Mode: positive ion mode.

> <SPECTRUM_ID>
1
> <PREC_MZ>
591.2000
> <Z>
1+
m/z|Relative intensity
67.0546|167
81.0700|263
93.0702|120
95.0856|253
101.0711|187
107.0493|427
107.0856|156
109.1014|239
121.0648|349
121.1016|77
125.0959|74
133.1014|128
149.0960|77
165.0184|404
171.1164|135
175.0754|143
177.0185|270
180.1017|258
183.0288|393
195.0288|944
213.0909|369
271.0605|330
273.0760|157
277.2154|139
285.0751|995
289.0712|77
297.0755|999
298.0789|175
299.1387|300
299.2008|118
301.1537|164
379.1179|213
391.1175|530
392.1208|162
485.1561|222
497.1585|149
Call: Ion C36H31O8+, likely [M+H]+ of C36H30O8; structure open. Class: Diarylheptanoids. tR 5.0 min.
Assigned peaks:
- m/z 497.1585 C30H25O7+ (loss of C6H6O)
- m/z 391.1175 C23H19O6+
- m/z 379.1179 C22H19O6+
- m/z 297.0755 C17H13O5+
- m/z 289.0712 C15H13O6+
- m/z 285.0751 C16H13O5+
- m/z 273.0760 C15H13O5+
- m/z 271.0605 C15H11O5+
- m/z 213.0909 C14H13O2+
- m/z 195.0288 C9H7O5+
- m/z 183.0288 C8H7O5+
- m/z 177.0185 C9H5O4+
- m/z 175.0754 C11H11O2+
- m/z 171.1164 C13H15+
- m/z 165.0184 C8H5O4+
- m/z 149.0960 C10H13O+
- m/z 133.1014 C10H13+
- m/z 125.0959 C8H13O+
- m/z 121.1016 C9H13+
- m/z 121.0648 C8H9O+
- m/z 109.1014 C8H13+
- m/z 107.0856 C8H11+
- m/z 107.0493 C7H7O+
- m/z 95.0856 C7H11+
- m/z 93.0702 C7H9+
- m/z 81.0700 C6H9+
- m/z 67.0546 C5H7+

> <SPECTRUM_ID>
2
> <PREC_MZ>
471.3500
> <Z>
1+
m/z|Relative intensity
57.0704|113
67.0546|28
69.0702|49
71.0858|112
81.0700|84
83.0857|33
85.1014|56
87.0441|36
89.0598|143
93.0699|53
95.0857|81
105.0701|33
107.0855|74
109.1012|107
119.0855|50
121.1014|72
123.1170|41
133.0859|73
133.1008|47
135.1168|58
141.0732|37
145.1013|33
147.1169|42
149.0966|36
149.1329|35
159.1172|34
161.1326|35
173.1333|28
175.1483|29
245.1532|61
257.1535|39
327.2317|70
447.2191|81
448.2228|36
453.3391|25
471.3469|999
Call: Ion formula C30H47O4+; adduct and structure open. tR 5.4 min.
Ranked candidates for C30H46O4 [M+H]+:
- 0.11 enoxolone, CC1(C(=O)O)CCC2(C)CCC3(C)C(=CC(=O)C4C5(C)CCC(O)C(C)(C)C5CCC43C)C2C1
- 0.09 Koetjapic acid, C=C(C)C1CCC2(C)C(CC=C3C4CC(C)(C(=O)O)CCC4(C)CCC32C)C1(C)CCC(=O)O
- 0.06 C=C(C)C1CCC2(C(=O)O)CCC3(C)C(CCC4C(C)(CCC(=O)O)C(C(=C)C)CCC43C)C12
- 0.74 something else
Assigned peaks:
- m/z 471.3469 C30H47O4+ precursor
- m/z 453.3391 C30H45O3+ (loss of H2O)
- m/z 327.2317 C22H31O2+
- m/z 257.1535 C17H21O2+
- m/z 245.1532 C16H21O2+
- m/z 175.1483 C13H19+
- m/z 173.1333 C13H17+
- m/z 161.1326 C12H17+
- m/z 159.1172 C12H15+
- m/z 149.1329 C11H17+
- m/z 149.0966 C10H13O+
- m/z 147.1169 C11H15+
- m/z 145.1013 C11H13+
- m/z 135.1168 C10H15+
- m/z 133.1008 C10H13+
- m/z 123.1170 C9H15+
- m/z 121.1014 C9H13+
- m/z 119.0855 C9H11+
- m/z 109.1012 C8H13+
- m/z 107.0855 C8H11+
- m/z 105.0701 C8H9+
- m/z 95.0857 C7H11+
- m/z 93.0699 C7H9+
- m/z 87.0441 C4H7O2+
- m/z 85.1014 C6H13+
- m/z 83.0857 C6H11+
- m/z 81.0700 C6H9+
- m/z 71.0858 C5H11+
- m/z 69.0702 C5H9+
- m/z 67.0546 C5H7+
- m/z 57.0704 C4H9+

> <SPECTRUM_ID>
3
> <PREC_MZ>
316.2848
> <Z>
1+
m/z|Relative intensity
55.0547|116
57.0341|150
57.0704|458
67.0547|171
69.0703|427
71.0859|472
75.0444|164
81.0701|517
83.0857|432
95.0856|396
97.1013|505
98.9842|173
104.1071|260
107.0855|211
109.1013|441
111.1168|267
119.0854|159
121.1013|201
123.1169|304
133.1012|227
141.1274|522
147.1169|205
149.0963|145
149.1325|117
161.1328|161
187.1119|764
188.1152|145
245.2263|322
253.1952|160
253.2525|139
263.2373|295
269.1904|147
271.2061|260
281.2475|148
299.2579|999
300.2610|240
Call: Ion formula C18H38NO3+; adduct and structure open. tR 5.5 min.
Assigned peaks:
- m/z 299.2579 C18H35O3+ (loss of NH3)
- m/z 281.2475 C18H33O2+ (loss of H2O + NH3)
- m/z 263.2373 C18H31O+ (loss of 2 H2O + NH3)
- m/z 253.2525 C17H33O+ (loss of CH5NO2)
- m/z 245.2263 C18H29+ (loss of H9NO3)
- m/z 161.1328 C12H17+
- m/z 149.1325 C11H17+
- m/z 149.0963 C10H13O+
- m/z 147.1169 C11H15+
- m/z 141.1274 C9H17O+
- m/z 133.1012 C10H13+
- m/z 123.1169 C9H15+
- m/z 121.1013 C9H13+
- m/z 119.0854 C9H11+
- m/z 111.1168 C8H15+
- m/z 109.1013 C8H13+
- m/z 107.0855 C8H11+
- m/z 97.1013 C7H13+
- m/z 95.0856 C7H11+
- m/z 83.0857 C6H11+
- m/z 81.0701 C6H9+
- m/z 75.0444 C3H7O2+
- m/z 71.0859 C5H11+
- m/z 69.0703 C5H9+
- m/z 67.0547 C5H7+
- m/z 57.0704 C4H9+
- m/z 57.0341 C3H5O+
- m/z 55.0547 C4H7+

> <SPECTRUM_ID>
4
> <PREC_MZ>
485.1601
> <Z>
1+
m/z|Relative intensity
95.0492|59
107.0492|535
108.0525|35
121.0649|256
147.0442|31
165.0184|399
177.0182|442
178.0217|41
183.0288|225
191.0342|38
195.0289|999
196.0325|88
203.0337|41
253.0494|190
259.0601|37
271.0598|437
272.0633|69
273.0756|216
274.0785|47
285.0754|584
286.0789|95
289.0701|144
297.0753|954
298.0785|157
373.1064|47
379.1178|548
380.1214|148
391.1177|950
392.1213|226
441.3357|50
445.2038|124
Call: Ion C29H25O7+, likely [M+H]+ of C29H24O7; structure open. Class: Diarylheptanoids. tR 5.0 min.
Assigned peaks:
- m/z 391.1177 C23H19O6+ (loss of C6H6O)
- m/z 379.1178 C22H19O6+
- m/z 373.1064 C23H17O5+
- m/z 297.0753 C17H13O5+
- m/z 289.0701 C15H13O6+
- m/z 285.0754 C16H13O5+
- m/z 273.0756 C15H13O5+
- m/z 271.0598 C15H11O5+
- m/z 253.0494 C15H9O4+
- m/z 203.0337 C11H7O4+
- m/z 195.0289 C9H7O5+
- m/z 183.0288 C8H7O5+
- m/z 177.0182 C9H5O4+
- m/z 165.0184 C8H5O4+
- m/z 121.0649 C8H9O+
- m/z 107.0492 C7H7O+
- m/z 95.0492 C6H7O+

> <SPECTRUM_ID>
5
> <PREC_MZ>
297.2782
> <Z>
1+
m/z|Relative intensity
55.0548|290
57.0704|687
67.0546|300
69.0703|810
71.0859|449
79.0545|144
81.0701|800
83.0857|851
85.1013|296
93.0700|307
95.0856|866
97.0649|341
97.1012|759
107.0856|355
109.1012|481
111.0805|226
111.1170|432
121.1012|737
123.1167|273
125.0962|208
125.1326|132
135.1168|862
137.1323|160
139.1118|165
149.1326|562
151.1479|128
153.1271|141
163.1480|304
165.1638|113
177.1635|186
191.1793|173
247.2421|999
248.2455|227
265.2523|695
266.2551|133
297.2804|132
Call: Ion formula C19H37O2+; adduct and structure open. Class: Fatty Acyls. tR 5.7 min.
Assigned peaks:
- m/z 297.2804 C19H37O2+ precursor
- m/z 265.2523 C18H33O+ (loss of CH4O)
- m/z 247.2421 C18H31+ (loss of CH6O2)
- m/z 165.1638 C12H21+
- m/z 163.1480 C12H19+
- m/z 153.1271 C10H17O+
- m/z 151.1479 C11H19+
- m/z 149.1326 C11H17+
- m/z 139.1118 C9H15O+
- m/z 137.1323 C10H17+
- m/z 135.1168 C10H15+
- m/z 125.1326 C9H17+
- m/z 125.0962 C8H13O+
- m/z 123.1167 C9H15+
- m/z 121.1012 C9H13+
- m/z 111.1170 C8H15+
- m/z 111.0805 C7H11O+
- m/z 109.1012 C8H13+
- m/z 107.0856 C8H11+
- m/z 97.1012 C7H13+
- m/z 97.0649 C6H9O+
- m/z 95.0856 C7H11+
- m/z 93.0700 C7H9+
- m/z 85.1013 C6H13+
- m/z 83.0857 C6H11+
- m/z 81.0701 C6H9+
- m/z 79.0545 C6H7+
- m/z 71.0859 C5H11+
- m/z 69.0703 C5H9+
- m/z 67.0546 C5H7+
- m/z 57.0704 C4H9+
- m/z 55.0548 C4H7+

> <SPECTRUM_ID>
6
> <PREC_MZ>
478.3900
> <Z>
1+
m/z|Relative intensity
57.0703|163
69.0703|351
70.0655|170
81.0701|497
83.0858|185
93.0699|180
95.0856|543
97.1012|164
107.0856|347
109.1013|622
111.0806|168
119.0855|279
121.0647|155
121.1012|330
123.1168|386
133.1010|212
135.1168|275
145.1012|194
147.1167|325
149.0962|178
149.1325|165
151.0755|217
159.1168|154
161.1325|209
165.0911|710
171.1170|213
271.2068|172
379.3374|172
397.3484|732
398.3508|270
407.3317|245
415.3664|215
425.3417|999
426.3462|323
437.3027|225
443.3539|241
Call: Ion formula C29H52NO4+; adduct and structure open. tR 5.5 min.
Assigned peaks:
- m/z 443.3539 C29H47O3+ (loss of H2O + NH3)
- m/z 425.3417 C29H45O2+ (loss of 2 H2O + NH3)
- m/z 407.3317 C29H43O+ (loss of H9NO3)
- m/z 397.3484 C28H45O+ (loss of CH7NO3)
- m/z 379.3374 C28H43+ (loss of CH9NO4)
- m/z 171.1170 C13H15+
- m/z 165.0911 C10H13O2+
- m/z 161.1325 C12H17+
- m/z 159.1168 C12H15+
- m/z 151.0755 C9H11O2+
- m/z 149.1325 C11H17+
- m/z 149.0962 C10H13O+
- m/z 147.1167 C11H15+
- m/z 145.1012 C11H13+
- m/z 135.1168 C10H15+
- m/z 133.1010 C10H13+
- m/z 123.1168 C9H15+
- m/z 121.1012 C9H13+
- m/z 121.0647 C8H9O+
- m/z 119.0855 C9H11+
- m/z 111.0806 C7H11O+
- m/z 109.1013 C8H13+
- m/z 107.0856 C8H11+
- m/z 97.1012 C7H13+
- m/z 95.0856 C7H11+
- m/z 93.0699 C7H9+
- m/z 83.0858 C6H11+
- m/z 81.0701 C6H9+
- m/z 69.0703 C5H9+
- m/z 57.0703 C4H9+

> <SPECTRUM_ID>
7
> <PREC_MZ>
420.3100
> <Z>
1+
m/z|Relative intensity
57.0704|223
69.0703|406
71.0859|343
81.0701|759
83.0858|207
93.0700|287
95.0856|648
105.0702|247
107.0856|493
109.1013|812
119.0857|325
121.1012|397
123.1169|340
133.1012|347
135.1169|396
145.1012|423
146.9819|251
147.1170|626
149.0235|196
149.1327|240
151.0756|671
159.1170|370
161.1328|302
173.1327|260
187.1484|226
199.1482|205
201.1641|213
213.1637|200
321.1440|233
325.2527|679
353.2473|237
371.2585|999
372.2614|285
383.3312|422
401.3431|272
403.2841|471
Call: Ion formula C25H42NO4+; adduct and structure open. tR 5.3 min.
Assigned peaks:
- m/z 403.2841 C25H39O4+ (loss of NH3)
- m/z 371.2585 C24H35O3+ (loss of CH7NO)
- m/z 353.2473 C24H33O2+ (loss of CH9NO2)
- m/z 325.2527 C23H33O+ (loss of C2H9NO3)
- m/z 213.1637 C16H21+
- m/z 201.1641 C15H21+
- m/z 199.1482 C15H19+
- m/z 187.1484 C14H19+
- m/z 173.1327 C13H17+
- m/z 161.1328 C12H17+
- m/z 159.1170 C12H15+
- m/z 151.0756 C9H11O2+
- m/z 149.1327 C11H17+
- m/z 149.0235 C8H5O3+
- m/z 147.1170 C11H15+
- m/z 145.1012 C11H13+
- m/z 135.1169 C10H15+
- m/z 133.1012 C10H13+
- m/z 123.1169 C9H15+
- m/z 121.1012 C9H13+
- m/z 119.0857 C9H11+
- m/z 109.1013 C8H13+
- m/z 107.0856 C8H11+
- m/z 105.0702 C8H9+
- m/z 95.0856 C7H11+
- m/z 93.0700 C7H9+
- m/z 83.0858 C6H11+
- m/z 81.0701 C6H9+
- m/z 71.0859 C5H11+
- m/z 69.0703 C5H9+
- m/z 57.0704 C4H9+

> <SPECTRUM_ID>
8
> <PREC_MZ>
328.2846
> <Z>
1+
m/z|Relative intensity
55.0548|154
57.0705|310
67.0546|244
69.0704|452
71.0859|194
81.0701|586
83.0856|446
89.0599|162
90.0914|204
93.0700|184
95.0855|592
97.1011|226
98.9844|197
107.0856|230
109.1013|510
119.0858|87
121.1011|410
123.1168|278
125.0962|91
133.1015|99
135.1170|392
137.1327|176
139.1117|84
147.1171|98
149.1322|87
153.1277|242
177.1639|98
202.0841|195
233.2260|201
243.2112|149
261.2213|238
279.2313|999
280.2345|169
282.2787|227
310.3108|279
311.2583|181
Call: Ion formula C19H38NO3+; adduct and structure open. tR 5.6 min.
Assigned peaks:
- m/z 311.2583 C19H35O3+ (loss of NH3)
- m/z 282.2787 C18H36NO+ (loss of CH2O2)
- m/z 279.2313 C18H31O2+ (loss of CH7NO)
- m/z 261.2213 C18H29O+ (loss of CH9NO2)
- m/z 243.2112 C18H27+ (loss of CH11NO3)
- m/z 233.2260 C17H29+ (loss of C2H9NO3)
- m/z 177.1639 C13H21+
- m/z 153.1277 C10H17O+
- m/z 149.1322 C11H17+
- m/z 147.1171 C11H15+
- m/z 139.1117 C9H15O+
- m/z 137.1327 C10H17+
- m/z 135.1170 C10H15+
- m/z 133.1015 C10H13+
- m/z 125.0962 C8H13O+
- m/z 123.1168 C9H15+
- m/z 121.1011 C9H13+
- m/z 119.0858 C9H11+
- m/z 109.1013 C8H13+
- m/z 107.0856 C8H11+
- m/z 97.1011 C7H13+
- m/z 95.0855 C7H11+
- m/z 93.0700 C7H9+
- m/z 83.0856 C6H11+
- m/z 81.0701 C6H9+
- m/z 71.0859 C5H11+
- m/z 69.0704 C5H9+
- m/z 67.0546 C5H7+
- m/z 57.0705 C4H9+
- m/z 55.0548 C4H7+

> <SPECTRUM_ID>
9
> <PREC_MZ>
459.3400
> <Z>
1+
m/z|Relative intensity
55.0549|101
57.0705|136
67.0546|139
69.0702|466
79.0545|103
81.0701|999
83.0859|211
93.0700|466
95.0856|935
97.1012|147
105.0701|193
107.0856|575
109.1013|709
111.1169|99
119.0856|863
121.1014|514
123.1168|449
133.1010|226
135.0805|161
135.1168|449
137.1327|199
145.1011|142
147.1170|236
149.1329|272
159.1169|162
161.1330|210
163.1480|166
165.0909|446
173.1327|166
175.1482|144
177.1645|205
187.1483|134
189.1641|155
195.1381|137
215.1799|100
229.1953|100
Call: C31H43N2O+ fits the precursor and fragments; [M+H]+ of C31H42N2O. Structure not assigned. tR 5.8 min.
Assigned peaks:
- m/z 229.1953 C17H25+
- m/z 215.1799 C16H23+
- m/z 189.1641 C14H21+
- m/z 187.1483 C14H19+
- m/z 177.1645 C13H21+
- m/z 175.1482 C13H19+
- m/z 173.1327 C13H17+
- m/z 163.1480 C12H19+
- m/z 161.1330 C12H17+
- m/z 159.1169 C12H15+
- m/z 149.1329 C11H17+
- m/z 147.1170 C11H15+
- m/z 145.1011 C11H13+
- m/z 137.1327 C10H17+
- m/z 135.1168 C10H15+
- m/z 135.0805 C9H11O+
- m/z 133.1010 C10H13+
- m/z 123.1168 C9H15+
- m/z 121.1014 C9H13+
- m/z 119.0856 C9H11+
- m/z 111.1169 C8H15+
- m/z 109.1013 C8H13+
- m/z 107.0856 C8H11+
- m/z 105.0701 C8H9+
- m/z 97.1012 C7H13+
- m/z 95.0856 C7H11+
- m/z 93.0700 C7H9+
- m/z 83.0859 C6H11+
- m/z 81.0701 C6H9+
- m/z 79.0545 C6H7+
- m/z 69.0702 C5H9+
- m/z 67.0546 C5H7+
- m/z 57.0705 C4H9+
- m/z 55.0549 C4H7+

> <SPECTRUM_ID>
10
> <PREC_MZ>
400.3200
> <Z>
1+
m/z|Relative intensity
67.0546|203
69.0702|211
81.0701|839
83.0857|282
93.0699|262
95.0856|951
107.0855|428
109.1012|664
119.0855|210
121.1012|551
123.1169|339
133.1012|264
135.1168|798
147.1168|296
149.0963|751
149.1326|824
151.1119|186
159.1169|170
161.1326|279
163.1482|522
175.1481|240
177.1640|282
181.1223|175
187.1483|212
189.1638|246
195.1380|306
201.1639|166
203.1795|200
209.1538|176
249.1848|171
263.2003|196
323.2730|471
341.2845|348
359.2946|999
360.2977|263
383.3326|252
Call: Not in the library, but it fragments like a known compound (CC(CCC(=O)O)C1CCC2C3CCC4CC(NCC(=O)O)CCC4(C)C3CCC12C) offset by -34.0055 = -H2O2. Ion C26H42NO2+, neutral C26H41NO2. The formula is firmer than the structure. tR 5.4 min.
Assigned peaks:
- m/z 359.2946 C24H39O2+ (loss of C2H3N)
- m/z 341.2845 C24H37O+ (loss of C2H5NO)
- m/z 323.2730 C24H35+ (loss of C2H7NO2)
- m/z 263.2003 C17H27O2+
- m/z 249.1848 C16H25O2+
- m/z 209.1538 C13H21O2+
- m/z 203.1795 C15H23+
- m/z 201.1639 C15H21+
- m/z 195.1380 C12H19O2+
- m/z 189.1638 C14H21+
- m/z 187.1483 C14H19+
- m/z 181.1223 C11H17O2+
- m/z 177.1640 C13H21+
- m/z 175.1481 C13H19+
- m/z 163.1482 C12H19+
- m/z 161.1326 C12H17+
- m/z 151.1119 C10H15O+
- m/z 149.1326 C11H17+
- m/z 147.1168 C11H15+
- m/z 135.1168 C10H15+
- m/z 133.1012 C10H13+
- m/z 123.1169 C9H15+
- m/z 121.1012 C9H13+
- m/z 119.0855 C9H11+
- m/z 109.1012 C8H13+
- m/z 107.0855 C8H11+
- m/z 95.0856 C7H11+
- m/z 93.0699 C7H9+
- m/z 83.0857 C6H11+
- m/z 81.0701 C6H9+

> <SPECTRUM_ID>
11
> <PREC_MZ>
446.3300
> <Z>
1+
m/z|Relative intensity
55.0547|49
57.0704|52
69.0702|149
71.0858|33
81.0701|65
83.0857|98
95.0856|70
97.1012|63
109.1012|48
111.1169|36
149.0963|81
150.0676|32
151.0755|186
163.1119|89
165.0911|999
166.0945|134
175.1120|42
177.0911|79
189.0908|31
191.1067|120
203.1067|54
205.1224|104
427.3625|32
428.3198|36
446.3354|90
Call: C24H48NO4S+ fits the precursor and fragments; [M+H]+ of C24H47NO4S. Structure not assigned. tR 5.7 min.
Assigned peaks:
- m/z 446.3354 C24H48NO4S+ precursor
- m/z 205.1224 C13H17O2+
- m/z 203.1067 C13H15O2+
- m/z 191.1067 C12H15O2+
- m/z 177.0911 C11H13O2+
- m/z 175.1120 C12H15O+
- m/z 165.0911 C10H13O2+
- m/z 163.1119 C11H15O+
- m/z 151.0755 C9H11O2+
- m/z 149.0963 C10H13O+
- m/z 109.1012 C8H13+
- m/z 97.1012 C7H13+
- m/z 95.0856 C7H11+
- m/z 83.0857 C6H11+
- m/z 81.0701 C6H9+
- m/z 69.0702 C5H9+
- m/z 57.0704 C4H9+
- m/z 55.0547 C4H7+

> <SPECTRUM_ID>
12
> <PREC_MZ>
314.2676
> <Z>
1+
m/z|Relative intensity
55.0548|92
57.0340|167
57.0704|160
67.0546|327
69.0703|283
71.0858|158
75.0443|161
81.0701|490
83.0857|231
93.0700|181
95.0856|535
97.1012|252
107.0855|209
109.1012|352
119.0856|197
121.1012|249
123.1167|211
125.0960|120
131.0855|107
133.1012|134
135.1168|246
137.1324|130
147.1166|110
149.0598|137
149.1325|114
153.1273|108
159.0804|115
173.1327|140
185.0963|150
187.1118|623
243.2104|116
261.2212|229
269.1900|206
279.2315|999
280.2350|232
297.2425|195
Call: Ion C18H36NO3+, likely [M+NH4]+ of C18H32O3; structure open. tR 5.4 min.
Assigned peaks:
- m/z 297.2425 C18H33O3+ (loss of NH3)
- m/z 279.2315 C18H31O2+ (loss of H2O + NH3)
- m/z 261.2212 C18H29O+ (loss of 2 H2O + NH3)
- m/z 243.2104 C18H27+ (loss of H9NO3)
- m/z 153.1273 C10H17O+
- m/z 149.1325 C11H17+
- m/z 147.1166 C11H15+
- m/z 137.1324 C10H17+
- m/z 135.1168 C10H15+
- m/z 133.1012 C10H13+
- m/z 131.0855 C10H11+
- m/z 125.0960 C8H13O+
- m/z 123.1167 C9H15+
- m/z 121.1012 C9H13+
- m/z 119.0856 C9H11+
- m/z 109.1012 C8H13+
- m/z 107.0855 C8H11+
- m/z 97.1012 C7H13+
- m/z 95.0856 C7H11+
- m/z 93.0700 C7H9+
- m/z 83.0857 C6H11+
- m/z 81.0701 C6H9+
- m/z 75.0443 C3H7O2+
- m/z 71.0858 C5H11+
- m/z 69.0703 C5H9+
- m/z 67.0546 C5H7+
- m/z 57.0704 C4H9+
- m/z 57.0340 C3H5O+
- m/z 55.0548 C4H7+

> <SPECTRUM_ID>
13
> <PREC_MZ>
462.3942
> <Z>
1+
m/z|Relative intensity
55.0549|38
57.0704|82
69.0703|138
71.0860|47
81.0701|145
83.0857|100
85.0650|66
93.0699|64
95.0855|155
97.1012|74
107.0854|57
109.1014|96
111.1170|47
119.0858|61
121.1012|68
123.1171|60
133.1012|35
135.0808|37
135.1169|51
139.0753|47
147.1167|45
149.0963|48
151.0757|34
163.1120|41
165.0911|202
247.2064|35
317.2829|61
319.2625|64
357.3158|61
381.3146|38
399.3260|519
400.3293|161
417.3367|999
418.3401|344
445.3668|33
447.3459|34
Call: Ion formula C29H52NO3+; adduct and structure open. This ion alone may not settle the call. tR 5.9 min.
Assigned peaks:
- m/z 417.3367 C27H45O3+ (loss of C2H7N)
- m/z 399.3260 C27H43O2+ (loss of C2H9NO)
- m/z 357.3158 C25H41O+
- m/z 319.2625 C21H35O2+
- m/z 317.2829 C22H37O+
- m/z 165.0911 C10H13O2+
- m/z 163.1120 C11H15O+
- m/z 149.0963 C10H13O+
- m/z 147.1167 C11H15+
- m/z 139.0753 C8H11O2+
- m/z 135.1169 C10H15+
- m/z 123.1171 C9H15+
- m/z 121.1012 C9H13+
- m/z 119.0858 C9H11+
- m/z 111.1170 C8H15+
- m/z 109.1014 C8H13+
- m/z 107.0854 C8H11+
- m/z 97.1012 C7H13+
- m/z 95.0855 C7H11+
- m/z 93.0699 C7H9+
- m/z 85.0650 C5H9O+
- m/z 83.0857 C6H11+
- m/z 81.0701 C6H9+
- m/z 71.0860 C5H11+
- m/z 69.0703 C5H9+
- m/z 57.0704 C4H9+

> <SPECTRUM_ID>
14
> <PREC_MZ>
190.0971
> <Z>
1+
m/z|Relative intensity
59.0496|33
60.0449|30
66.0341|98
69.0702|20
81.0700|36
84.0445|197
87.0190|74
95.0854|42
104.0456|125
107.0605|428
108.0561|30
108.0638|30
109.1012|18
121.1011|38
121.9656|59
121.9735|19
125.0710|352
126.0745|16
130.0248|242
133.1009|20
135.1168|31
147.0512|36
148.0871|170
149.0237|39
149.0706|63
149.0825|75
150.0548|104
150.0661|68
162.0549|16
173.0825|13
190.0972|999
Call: Ion C10H12N3O+, likely [M+H]+ of C10H11N3O; structure open. tR 5.8 min.
Ranked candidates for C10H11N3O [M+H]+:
- 0.22 Cc1cc(C)n2c(=O)cc(C)nc2n1 (in silico)
- 0.78 something else
Assigned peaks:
- m/z 190.0972 C10H12N3O+ precursor
- m/z 150.0661 C7H8N3O+ (loss of C3H4)
- m/z 149.0825 C9H11NO+•
- m/z 149.0706 C8H9N2O+ (loss of C2H3N)
- m/z 148.0871 C8H10N3+ (loss of C2H2O)
- m/z 125.0710 C6H9N2O+ (loss of C4H3N)
- m/z 108.0561 C5H6N3+ (loss of C5H6O)
- m/z 107.0605 C6H7N2+ (loss of C4H5NO)
- m/z 95.0854 C7H11+ (loss of C3HN3O)
- m/z 84.0445 C4H6NO+
- m/z 81.0700 C6H9+
- m/z 69.0702 C5H9+
- m/z 66.0341 C4H4N+
- m/z 60.0449 C2H6NO+
- m/z 59.0496 C3H7O+

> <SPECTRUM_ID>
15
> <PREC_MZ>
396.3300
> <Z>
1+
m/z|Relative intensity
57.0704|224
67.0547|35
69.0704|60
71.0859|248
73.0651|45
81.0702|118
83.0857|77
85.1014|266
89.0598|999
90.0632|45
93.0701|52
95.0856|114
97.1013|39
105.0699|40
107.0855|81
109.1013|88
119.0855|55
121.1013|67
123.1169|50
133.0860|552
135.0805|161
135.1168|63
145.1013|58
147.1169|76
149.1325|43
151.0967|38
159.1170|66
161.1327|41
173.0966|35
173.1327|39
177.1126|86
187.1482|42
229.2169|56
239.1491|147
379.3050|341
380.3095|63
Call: Ion C20H46NO6+, likely [M+NH4]+ of C20H42O6; structure open. Class: Organooxygen compounds. tR 5.2 min.
Ranked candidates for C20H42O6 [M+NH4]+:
- 0.52 2-[2-[2-[2-(2-decoxyethoxy)ethoxy]ethoxy]ethoxy]ethanol, CCCCCCCCCCOCCOCCOCCOCCOCCO
- 0.06 CCCCC(C)CCCCOCCOCCOCCOCCOCCO
- 0.05 CCCCCCC(C)CCOCCOCCOCCOCCOCCO
- 0.04 CC(C)CCCCCCCOCCOCCOCCOCCOCCO
- 0.04 CCCCCC(C)CCCOCCOCCOCCOCCOCCO
- 0.29 something else
Assigned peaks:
- m/z 379.3050 C20H43O6+ (loss of NH3)
- m/z 239.1491 C10H23O6+
- m/z 187.1482 C14H19+
- m/z 177.1126 C8H17O4+
- m/z 161.1327 C12H17+
- m/z 159.1170 C12H15+
- m/z 149.1325 C11H17+
- m/z 147.1169 C11H15+
- m/z 145.1013 C11H13+
- m/z 135.1168 C10H15+
- m/z 135.0805 C9H11O+
- m/z 133.0860 C6H13O3+
- m/z 123.1169 C9H15+
- m/z 121.1013 C9H13+
- m/z 119.0855 C9H11+
- m/z 109.1013 C8H13+
- m/z 107.0855 C8H11+
- m/z 105.0699 C8H9+
- m/z 95.0856 C7H11+
- m/z 93.0701 C7H9+
- m/z 89.0598 C4H9O2+
- m/z 85.1014 C6H13+
- m/z 83.0857 C6H11+
- m/z 81.0702 C6H9+
- m/z 73.0651 C4H9O+
- m/z 71.0859 C5H11+
- m/z 69.0704 C5H9+
- m/z 57.0704 C4H9+

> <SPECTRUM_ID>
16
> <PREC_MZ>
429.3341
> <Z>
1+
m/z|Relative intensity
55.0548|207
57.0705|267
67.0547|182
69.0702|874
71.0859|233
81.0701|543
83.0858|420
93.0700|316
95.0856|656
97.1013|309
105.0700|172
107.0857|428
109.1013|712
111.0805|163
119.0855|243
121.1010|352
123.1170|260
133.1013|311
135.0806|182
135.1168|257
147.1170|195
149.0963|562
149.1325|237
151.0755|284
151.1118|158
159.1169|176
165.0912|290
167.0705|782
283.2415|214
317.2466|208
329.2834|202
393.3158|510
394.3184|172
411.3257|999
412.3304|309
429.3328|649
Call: Tentative: Ergosterol peroxide (C28H44O3, [M+H]+), CC(C)C(C)C=CC(C)C1CCC2C1(C)CCC1C23C=CC2(CC(O)CCC12C)OO3, or a close isomer. Compound class: Lipids and lipid-like molecules / Steroids and steroid derivatives. tR 5.8 min.
Assigned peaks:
- m/z 429.3328 C28H45O3+ precursor
- m/z 411.3257 C28H43O2+ (loss of H2O)
- m/z 393.3158 C28H41O+ (loss of 2 H2O)
- m/z 159.1169 C12H15+
- m/z 149.1325 C11H17+
- m/z 149.0963 C10H13O+
- m/z 147.1170 C11H15+
- m/z 135.1168 C10H15+
- m/z 135.0806 C9H11O+
- m/z 133.1013 C10H13+
- m/z 123.1170 C9H15+
- m/z 121.1010 C9H13+
- m/z 119.0855 C9H11+
- m/z 109.1013 C8H13+
- m/z 107.0857 C8H11+
- m/z 105.0700 C8H9+
- m/z 97.1013 C7H13+
- m/z 95.0856 C7H11+
- m/z 93.0700 C7H9+
- m/z 83.0858 C6H11+
- m/z 81.0701 C6H9+
- m/z 69.0702 C5H9+
- m/z 67.0547 C5H7+
- m/z 57.0705 C4H9+
- m/z 55.0548 C4H7+

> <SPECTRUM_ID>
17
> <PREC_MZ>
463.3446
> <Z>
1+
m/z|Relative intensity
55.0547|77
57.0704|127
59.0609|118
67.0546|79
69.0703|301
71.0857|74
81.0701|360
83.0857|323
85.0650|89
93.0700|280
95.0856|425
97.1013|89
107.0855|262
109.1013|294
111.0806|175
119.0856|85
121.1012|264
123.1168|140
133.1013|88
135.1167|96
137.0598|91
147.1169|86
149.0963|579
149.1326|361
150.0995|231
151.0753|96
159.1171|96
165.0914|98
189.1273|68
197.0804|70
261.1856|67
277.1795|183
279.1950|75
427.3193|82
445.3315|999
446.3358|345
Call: Ion formula C28H47O5+; adduct and structure open. tR 5.3 min.
Assigned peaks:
- m/z 445.3315 C28H45O4+ (loss of H2O)
- m/z 427.3193 C28H43O3+ (loss of 2 H2O)
- m/z 279.1950 C17H27O3+
- m/z 277.1795 C17H25O3+
- m/z 261.1856 C17H25O2+
- m/z 197.0804 C10H13O4+
- m/z 189.1273 C13H17O+
- m/z 165.0914 C10H13O2+
- m/z 159.1171 C12H15+
- m/z 151.0753 C9H11O2+
- m/z 149.1326 C11H17+
- m/z 149.0963 C10H13O+
- m/z 147.1169 C11H15+
- m/z 137.0598 C8H9O2+
- m/z 135.1167 C10H15+
- m/z 133.1013 C10H13+
- m/z 123.1168 C9H15+
- m/z 121.1012 C9H13+
- m/z 119.0856 C9H11+
- m/z 111.0806 C7H11O+
- m/z 109.1013 C8H13+
- m/z 107.0855 C8H11+
- m/z 97.1013 C7H13+
- m/z 95.0856 C7H11+
- m/z 93.0700 C7H9+
- m/z 85.0650 C5H9O+
- m/z 83.0857 C6H11+
- m/z 81.0701 C6H9+
- m/z 71.0857 C5H11+
- m/z 69.0703 C5H9+
- m/z 67.0546 C5H7+
- m/z 57.0704 C4H9+
- m/z 55.0547 C4H7+

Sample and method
Species: Rattus norvegicus
Acquired on: Q Exactive
Material: feces
Title: ONR RatStudy
Keywords: Sleep Deprivation
MassIVE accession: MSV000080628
